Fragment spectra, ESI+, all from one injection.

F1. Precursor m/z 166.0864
77.038, 210 "C6H5+ phenyl"
79.054, 33
91.054, 83 "C7H7+ benzyl/tropylium"
93.071, 34
103.055, 168 "C8H7+"
105.045, 73
106.048, 25
107.049, 30
120.081, 999 "C8H10N+ phenylalanine immonium"
121.084, 49
Annotation: [M+H]+ of C9H11NO2: Phenylalanine, NC(Cc1ccccc1)C(=O)O. Likely class: Carboxylic acids and derivatives. Eluted at 263 s.
Possible structures for C9H11NO2 [M+H]+ (probability): Phenylalanine, NC(Cc1ccccc1)C(=O)O (0.93) | something else (0.07)

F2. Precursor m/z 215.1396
55.054, 68 "C4H7+"
57.057, 24
70.065, 287 "C4H8N+ pyrrolinium (proline/pyrrolidine immonium)"
72.081, 861 "C4H10N+ valine immonium"
73.084, 42
116.071, 999 "C5H10NO2+ from *N1CCCC1C(=O)O"
117.074, 36
215.139, 30 "C10H19N2O3+ precursor"
Annotation: Neutral formula C10H18N2O3 ([M+H]+); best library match Valylproline, SMILES CC(C)C(N)C(=O)N1CCCC1C(=O)O. (Carboxylic acids and derivatives). Eluted at 264 s.

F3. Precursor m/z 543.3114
70.065, 999 "C4H8N+"
71.068, 69
84.081, 108 "C5H10N+"
127.086, 628 "C6H11N2O+"
155.081, 700 "C7H11N2O2+"
156.086, 73
215.138, 115 "C10H19N2O3+"
254.148, 87
272.162, 952
273.163, 164
Annotation: Ion formula C24H43N6O8+; adduct and structure open. Likely class: Polypeptides. Eluted at 266 s.

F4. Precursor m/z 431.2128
70.065, 999 "C4H8N+"
72.080, 312 "C4H10N+"
86.096, 211 "C5H12N+"
143.119, 212
148.061, 165 "C5H10NO4+"
169.134, 402 "C9H17N2O+"
185.092, 332 "C8H13N2O3+"
197.132, 252 "C15H17+"
235.090, 258
332.147, 391
Annotation: Likely formula C18H30N4O8 ([M+H]+, ion C18H31N4O8+). Likely class: Polypeptides. Eluted at 245 s.
Possible structures for C18H30N4O8 [M+H]+ (probability): CC(C)C(N)C(=O)N1CCCC1C(=O)NC(CO)C(=O)NC(CCC(=O)O)C(=O)O (in silico) (0.20) | something else (0.80)

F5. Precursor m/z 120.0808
51.022, 65 "C4H3+"
65.038, 34
77.038, 119 "C6H5+"
78.984, 68
91.055, 101 "C7H7+"
93.070, 121 "C7H9+"
103.054, 876 "C8H7+"
104.059, 32
105.045, 81
120.081, 999 "C8H10N+ precursor"
Annotation: Ion formula C8H10N+; adduct and structure open. Possibly formed in the source. Eluted at 238 s.

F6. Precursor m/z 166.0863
77.038, 187 "C6H5+ phenyl"
79.054, 36 "C6H7+ from *c1ccccc1"
91.055, 53 "C7H7+ benzyl/tropylium"
93.070, 21 "C7H9+ from *Cc1ccccc1"
103.055, 179 "C8H7+"
105.045, 74
107.049, 37 "C7H7O+"
120.081, 999 "C8H10N+ phenylalanine immonium"
121.084, 76
131.049, 25
Annotation: [M+H]+ of Phenylalanine (C9H11NO2); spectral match. OC(=O)C(N)Cc1ccccc1. Eluted at 237 s.

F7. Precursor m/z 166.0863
77.038, 134 "C6H5+"
91.054, 55 "C7H7+"
103.054, 168 "C8H7+"
104.058, 21
105.045, 77
107.049, 35
120.081, 999 "C8H10N+"
121.084, 79
131.049, 26
Annotation: Ion formula C9H12NO2+; adduct and structure open. Likely class: Carboxylic acids and derivatives. Eluted at 250 s.

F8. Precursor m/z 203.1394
55.981, 56
70.064, 53
86.096, 999 "C5H12N+"
92.026, 60
105.046, 90 "C6H5N2+"
129.069, 58
130.064, 88
132.103, 355 "C6H14NO2+"
185.071, 751
186.076, 88
Annotation: Likely formula C9H18N2O3 ([M+H]+, ion C9H19N2O3+). Likely class: Carboxylic acids and derivatives. Eluted at 267 s.

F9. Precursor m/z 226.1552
56.049, 34
69.070, 29
70.065, 999 "C4H8N+"
84.044, 48 "C4H6NO+"
84.081, 86 "C5H10N+"
86.096, 504 "C5H12N+"
98.059, 49 "C5H8NO+"
129.103, 55 "C6H13N2O+"
147.113, 161 "C6H15N2O2+"
209.092, 55
Annotation: Ion formula C11H20N3O2+; adduct and structure open. Likely class: Carboxylic acids and derivatives. Eluted at 260 s.

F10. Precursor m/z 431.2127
70.065, 999 "C4H8N+"
71.069, 147
72.080, 241 "C4H10N+"
84.045, 197 "C4H6NO+"
86.096, 239 "C5H12N+"
169.133, 250 "C9H17N2O+"
185.092, 330 "C8H13N2O3+"
197.128, 164 "C10H17N2O2+"
203.102, 166 "C8H15N2O4+"
332.145, 504 "C13H22N3O7+"
Annotation: Likely formula C18H30N4O8 ([M+H]+, ion C18H31N4O8+). Likely class: Polypeptides. Eluted at 245 s.
Possible structures for C18H30N4O8 [M+H]+ (probability): CC(C)C(N)C(=O)N1CCCC1C(=O)NC(CO)C(=O)NC(CCC(=O)O)C(=O)O (in silico) (0.20) | something else (0.80)

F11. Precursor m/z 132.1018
50.015, 98
69.069, 211 "C5H9+"
77.036, 114
86.096, 999 "C5H12N+"
Annotation: Likely formula C6H13NO2 ([M+H]+, ion C6H14NO2+). Likely class: Carboxylic acids and derivatives. Eluted at 261 s.
Possible structures for C6H13NO2 [M+H]+ (probability): Isoleucine, CCC(C)C(N)C(=O)O (0.30) | Leucine, CC(C)CC(N)C(=O)O (0.11) | Norleucine, CCCCC(N)C(=O)O (0.05) | something else (0.54)

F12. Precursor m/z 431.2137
70.065, 999 "C4H8N+"
72.081, 185 "C4H10N+"
86.096, 386 "C5H12N+"
157.096, 121 "C7H13N2O2+"
169.133, 192 "C9H17N2O+"
185.094, 190 "C11H11N3+•"
197.129, 118 "C10H17N2O2+"
203.102, 212 "C8H15N2O4+"
235.093, 168 "C8H15N2O6+"
332.146, 269 "C13H22N3O7+"
Annotation: Likely formula C18H30N4O8 ([M+H]+, ion C18H31N4O8+). Likely class: Polypeptides. Eluted at 263 s.
Possible structures for C18H30N4O8 [M+H]+ (probability): CC(C)C(N)C(=O)N1CCCC1C(=O)NC(CO)C(=O)NC(CCC(=O)O)C(=O)O (in silico) (0.20) | something else (0.80)

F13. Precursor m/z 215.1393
55.054, 105 "C4H7+"
57.057, 26
70.065, 202 "C4H8N+ pyrrolinium (proline/pyrrolidine immonium)"
72.081, 778 "C4H10N+ valine immonium"
73.085, 28
84.081, 25 "C5H10N+"
86.096, 41 "C5H12N+"
116.071, 999 "C5H10NO2+ from *N1CCCC1C(=O)O"
117.075, 35
Annotation: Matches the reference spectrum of Valylproline. Formula C10H18N2O3, ion [M+H]+, structure CC(C)C(N)C(=O)N1CCCC1C(=O)O. (Organic acids and derivatives / Carboxylic acids and derivatives). Eluted at 251 s.

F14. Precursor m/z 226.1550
69.070, 42 "C5H9+"
70.065, 999 "C4H8N+"
84.045, 35
84.080, 76 "C5H10N+"
86.097, 498 "C5H12N+"
98.059, 76
130.087, 47 "C6H12NO2+"
147.114, 112 "C6H15N2O2+"
181.097, 95 "C9H13N2O2+"
209.095, 84
Annotation: Ion formula C11H20N3O2+; adduct and structure open. Likely class: Carboxylic acids and derivatives. Eluted at 259 s.

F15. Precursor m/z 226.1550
69.070, 82 "C5H9+"
70.065, 999 "C4H8N+"
71.069, 35
84.081, 85 "C5H10N+"
86.096, 460 "C5H12N+"
98.062, 36
125.073, 36
147.112, 104 "C6H15N2O2+"
171.114, 31
209.090, 42
Annotation: Ion formula C11H20N3O2+; adduct and structure open. Likely class: Carboxylic acids and derivatives. Eluted at 261 s.

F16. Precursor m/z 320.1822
60.044, 215 "C2H6NO+"
69.070, 194 "C5H9+"
86.097, 611 "C5H12N+"
102.056, 82
105.065, 80 "C3H9N2O2+"
120.067, 113
128.109, 62
173.129, 999 "C8H17N2O2+"
174.131, 92
201.121, 71
Annotation: Likely formula C13H25N3O6 ([M+H]+, ion C13H26N3O6+). Eluted at 243 s.
Possible structures for C13H25N3O6 [M+H]+ (probability): Ser-Leu-Thr, CC(C)CC(NC(=O)C(N)CO)C(=O)NC(C(=O)O)C(C)O (0.30) | Ser-Ile-Thr, CCC(C)C(NC(=O)C(N)CO)C(=O)NC(C(=O)O)C(C)O (0.12) | something else (0.58)

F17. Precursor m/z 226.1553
69.070, 125 "C5H9+"
70.065, 999 "C4H8N+"
84.044, 70 "C4H6NO+"
84.081, 147 "C5H10N+"
86.096, 526 "C5H12N+"
129.102, 68 "C6H13N2O+"
130.086, 52 "C6H12NO2+"
147.114, 115
181.098, 33
209.093, 72
Annotation: Ion formula C11H20N3O2+; adduct and structure open. Eluted at 264 s.

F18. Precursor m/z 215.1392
55.054, 71 "C4H7+"
70.065, 252 "C4H8N+ pyrrolinium (proline/pyrrolidine immonium)"
72.081, 854 "C4H10N+ valine immonium"
73.084, 40
116.071, 999 "C5H10NO2+ from *N1CCCC1C(=O)O"
117.074, 42
Annotation: Level 2: Valylproline | C10H18N2O3 | [M+H]+ | C1(C(=O)O)CCCN1C(=O)C(N)C(C)C. Eluted at 263 s.

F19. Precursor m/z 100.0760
53.039, 48 "C4H5+"
56.050, 129 "C3H6N+"
82.065, 134 "C5H8N+"
100.076, 999 "C5H10NO+ precursor"
Annotation: Ion formula C5H10NO+; adduct and structure open. Eluted at 238 s.
Possible structures for C5H9NO [M+H]+ (probability): 5-iminopent-3-en-2-ol, CC(O)C=CC=N (0.06) | 1-(2,3-dihydroazet-4-yl)ethanol, CC(O)C1=NCC1 (0.04) | 3-iminopent-4-en-2-ol, C=CC(=N)C(C)O (0.03) | something else (0.87)

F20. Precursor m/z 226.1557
69.069, 92 "C5H9+"
70.065, 999 "C4H8N+"
84.043, 56
86.096, 657 "C5H12N+"
129.101, 44
130.088, 35
147.113, 138 "C6H15N2O2+"
181.098, 60 "C9H13N2O2+"
209.092, 66
210.095, 42
Annotation: Ion formula C11H20N3O2+; adduct and structure open. Likely class: Carboxylic acids and derivatives. Eluted at 264 s.

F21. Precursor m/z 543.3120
70.065, 939 "C4H8N+"
84.045, 93 "C4H6NO+"
110.072, 177
127.087, 531 "C6H11N2O+"
155.081, 877 "C7H11N2O2+"
195.114, 212
215.139, 338 "C10H19N2O3+"
254.153, 134 "C17H20NO+"
272.161, 999 "C12H22N3O4+"
273.164, 96
Annotation: Ion formula C24H43N6O8+; adduct and structure open. Likely class: Polypeptides. Eluted at 265 s.

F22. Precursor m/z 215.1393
55.054, 59 "C4H7+"
57.057, 38
70.065, 310 "C4H8N+ pyrrolinium (proline/pyrrolidine immonium)"
72.081, 839 "C4H10N+ valine immonium"
73.084, 49
116.071, 999 "C5H10NO2+ from *N1CCCC1C(=O)O"
117.074, 43
Annotation: Putatively Valylproline (C10H18N2O3, [M+H]+): CC(C)C(N)C(=O)N1CCCC1C(=O)O. Belongs to Carboxylic acids and derivatives. May be an in-source fragment of F21. Eluted at 264 s.

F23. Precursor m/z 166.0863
77.038, 173 "C6H5+ phenyl"
79.054, 27 "C6H7+ from *c1ccccc1"
91.054, 70 "C7H7+ benzyl/tropylium"
93.070, 29 "C7H9+ from *Cc1ccccc1"
103.054, 205 "C8H7+"
105.045, 77
107.049, 36 "C7H7O+"
120.081, 999 "C8H10N+ phenylalanine immonium"
121.084, 72
Annotation: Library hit: Phenylalanine; C9H11NO2; [M+H]+; c1(CC(N)C(=O)O)ccccc1. Belongs to Organic acids and derivatives > Carboxylic acids and derivatives. Eluted at 238 s.

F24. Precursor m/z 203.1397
82.028, 130 "C4H4NO+"
84.080, 165 "C5H10N+"
86.096, 999 "C5H12N+"
87.100, 161
117.060, 98
120.043, 103
120.081, 92 "C8H10N+"
130.065, 139
132.102, 779 "C6H14NO2+"
185.072, 635
Annotation: Likely formula C9H18N2O3 ([M+H]+, ion C9H19N2O3+). Eluted at 263 s.

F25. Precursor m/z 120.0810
65.040, 78 "C5H5+"
77.039, 366 "C6H5+"
78.985, 835
91.054, 210 "C7H7+"
93.069, 123 "C7H9+"
96.995, 135
103.055, 957 "C8H7+"
104.061, 84
105.045, 142
120.081, 999 "C8H10N+ precursor"
Annotation: Ion formula C8H10N+; adduct and structure open. Possibly formed in the source. Eluted at 263 s.

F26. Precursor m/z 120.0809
65.038, 60 "C5H5+"
77.039, 110 "C6H5+"
78.984, 216
91.055, 64 "C7H7+"
92.056, 28
93.071, 136 "C7H9+"
103.054, 794 "C8H7+"
104.057, 19
105.044, 70
120.081, 999 "C8H10N+ precursor"
Annotation: Ion formula C8H10N+; adduct and structure open. Possibly formed in the source. Eluted at 249 s.

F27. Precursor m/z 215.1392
55.054, 124 "C4H7+"
56.049, 26
57.057, 50
70.065, 470 "C4H8N+ pyrrolinium (proline/pyrrolidine immonium)"
72.081, 876 "C4H10N+ valine immonium"
73.083, 30
86.096, 30 "C5H12N+"
102.056, 25
116.071, 999 "C5H10NO2+ from *N1CCCC1C(=O)O"
117.074, 26
Annotation: Neutral formula C10H18N2O3 ([M+H]+); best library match Valylproline, SMILES CC(C)C(N)C(=O)N1CCCC1C(=O)O. (Organic acids and derivatives > Carboxylic acids and derivatives). Eluted at 251 s.

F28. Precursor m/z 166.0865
77.038, 174 "C6H5+ phenyl"
79.054, 27
91.055, 78 "C7H7+ benzyl/tropylium"
103.054, 244 "C8H7+"
105.045, 57
107.049, 36
120.081, 999 "C8H10N+ phenylalanine immonium"
121.085, 59
Annotation: [M+H]+ of C9H11NO2: Phenylalanine, NC(Cc1ccccc1)C(=O)O. Likely class: Carboxylic acids and derivatives. Eluted at 251 s.
Possible structures for C9H11NO2 [M+H]+ (probability): Phenylalanine, NC(Cc1ccccc1)C(=O)O (0.93) | something else (0.07)

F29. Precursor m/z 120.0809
51.023, 36 "C4H3+"
77.039, 138 "C6H5+"
78.984, 320
79.054, 27 "C6H7+"
91.054, 52 "C7H7+"
93.071, 103 "C7H9+"
96.995, 28
103.054, 586 "C8H7+"
104.058, 65
120.081, 999 "C8H10N+ precursor"
Annotation: Ion formula C8H10N+; adduct and structure open. Possibly formed in the source. Eluted at 250 s.

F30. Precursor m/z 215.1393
55.054, 398 "C4H7+"
56.050, 31
57.058, 29
70.065, 428 "C4H8N+ pyrrolinium (proline/pyrrolidine immonium)"
72.081, 777 "C4H10N+ valine immonium"
84.079, 34
86.096, 102 "C5H12N+"
102.055, 57
116.071, 999 "C5H10NO2+ from *N1CCCC1C(=O)O"
117.074, 46
Annotation: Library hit: Valylproline; C10H18N2O3; [M+H]+; CC(C)C(N)C(=O)N1CCCC1C(=O)O. (Organic acids and derivatives > Carboxylic acids and derivatives). Eluted at 238 s.

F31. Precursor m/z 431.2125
60.043, 124 "C2H6NO+"
70.065, 999 "C4H8N+"
72.081, 96 "C4H10N+"
86.097, 106 "C5H12N+"
120.078, 99
144.064, 91
169.133, 279 "C9H17N2O+"
203.103, 232 "C8H15N2O4+"
332.146, 371 "C13H22N3O7+"
333.152, 122
Annotation: Likely formula C18H30N4O8 ([M+H]+, ion C18H31N4O8+). Eluted at 246 s.
Possible structures for C18H30N4O8 [M+H]+ (probability): CC(C)C(N)C(=O)N1CCCC1C(=O)NC(CO)C(=O)NC(CCC(=O)O)C(=O)O (in silico) (0.20) | something else (0.80)

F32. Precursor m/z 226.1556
69.070, 90 "C5H9+"
70.065, 999 "C4H8N+"
84.044, 40 "C4H6NO+"
84.081, 133 "C5H10N+"
86.096, 350 "C5H12N+"
98.060, 57 "C5H8NO+"
130.087, 84
147.112, 78 "C6H15N2O2+"
181.097, 44 "C9H13N2O2+"
209.091, 63
Annotation: Ion formula C11H20N3O2+; adduct and structure open. Likely class: Carboxylic acids and derivatives. Eluted at 256 s.

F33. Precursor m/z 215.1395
55.054, 158 "C4H7+"
56.049, 39
57.057, 43
70.065, 369 "C4H8N+ pyrrolinium (proline/pyrrolidine immonium)"
72.081, 814 "C4H10N+ valine immonium"
73.085, 49
102.055, 28
116.071, 999 "C5H10NO2+ from *N1CCCC1C(=O)O"
Annotation: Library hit: Valylproline; C10H18N2O3; [M+H]+; CC(C)C(N)C(=O)N1CCCC1C(=O)O. (Organic acids and derivatives / Carboxylic acids and derivatives). Eluted at 251 s.

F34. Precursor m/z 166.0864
77.038, 196 "C6H5+ phenyl"
79.055, 33
91.054, 67 "C7H7+ benzyl/tropylium"
93.071, 34
103.054, 208 "C8H7+"
104.057, 34
105.045, 103
120.081, 999 "C8H10N+ phenylalanine immonium"
121.085, 70
Annotation: [M+H]+ of C9H11NO2: Phenylalanine, NC(Cc1ccccc1)C(=O)O. Likely class: Carboxylic acids and derivatives. Eluted at 263 s.
Possible structures for C9H11NO2 [M+H]+ (probability): Phenylalanine, NC(Cc1ccccc1)C(=O)O (0.93) | something else (0.07)

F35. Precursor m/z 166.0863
77.039, 128 "C6H5+ phenyl"
79.055, 31 "C6H7+ from *c1ccccc1"
91.054, 61 "C7H7+ benzyl/tropylium"
93.070, 34 "C7H9+ from *Cc1ccccc1"
103.055, 198 "C8H7+"
105.045, 70
107.049, 54 "C7H7O+"
120.081, 999 "C8H10N+ phenylalanine immonium"
121.085, 78
131.048, 31
Annotation: [M+H]+, C9H11NO2, NC(Cc1ccccc1)C(=O)O, Phenylalanine [level 2]. Eluted at 249 s.

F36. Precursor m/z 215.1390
55.054, 189 "C4H7+"
56.049, 26
70.065, 425 "C4H8N+ pyrrolinium (proline/pyrrolidine immonium)"
71.068, 23
72.081, 792 "C4H10N+ valine immonium"
73.086, 34
86.097, 105 "C5H12N+"
102.057, 34
116.071, 999 "C5H10NO2+ from *N1CCCC1C(=O)O"
117.075, 35
Annotation: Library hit: Valylproline; C10H18N2O3; [M+H]+; C1CCN(C(=O)C(N)C(C)C)C1C(=O)O. Eluted at 237 s.

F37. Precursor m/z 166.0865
51.023, 33
77.038, 186 "C6H5+ phenyl"
79.054, 32 "C6H7+ from *c1ccccc1"
91.055, 43 "C7H7+ benzyl/tropylium"
93.070, 30 "C7H9+ from *Cc1ccccc1"
103.054, 167 "C8H7+"
105.045, 159
107.049, 30
120.081, 999 "C8H10N+ phenylalanine immonium"
121.084, 106
Annotation: Putatively Phenylalanine (C9H11NO2, [M+H]+): NC(Cc1ccccc1)C(=O)O. Belongs to Organic acids and derivatives > Carboxylic acids and derivatives. Eluted at 264 s.

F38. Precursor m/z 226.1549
69.069, 137 "C5H9+"
70.065, 999 "C4H8N+"
84.081, 54 "C5H10N+"
86.096, 511 "C5H12N+"
98.060, 58 "C5H8NO+"
125.072, 34
129.102, 39
130.087, 54
147.114, 102 "C6H15N2O2+"
209.094, 50
Annotation: Ion formula C11H20N3O2+; adduct and structure open. Likely class: Carboxylic acids and derivatives. Eluted at 262 s.

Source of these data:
Organism or sample type: Pseudomonas aeruginosa
Mass spectrometer: timsTOF Pro
Preparation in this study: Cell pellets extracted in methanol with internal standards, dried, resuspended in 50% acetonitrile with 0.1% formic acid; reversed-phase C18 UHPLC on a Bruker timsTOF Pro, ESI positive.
Strain: isolate CH4681
Medium: LB medium
Time: grown to OD600 about 2
Material: bacterial cell pellet
Extract: methanol
Method: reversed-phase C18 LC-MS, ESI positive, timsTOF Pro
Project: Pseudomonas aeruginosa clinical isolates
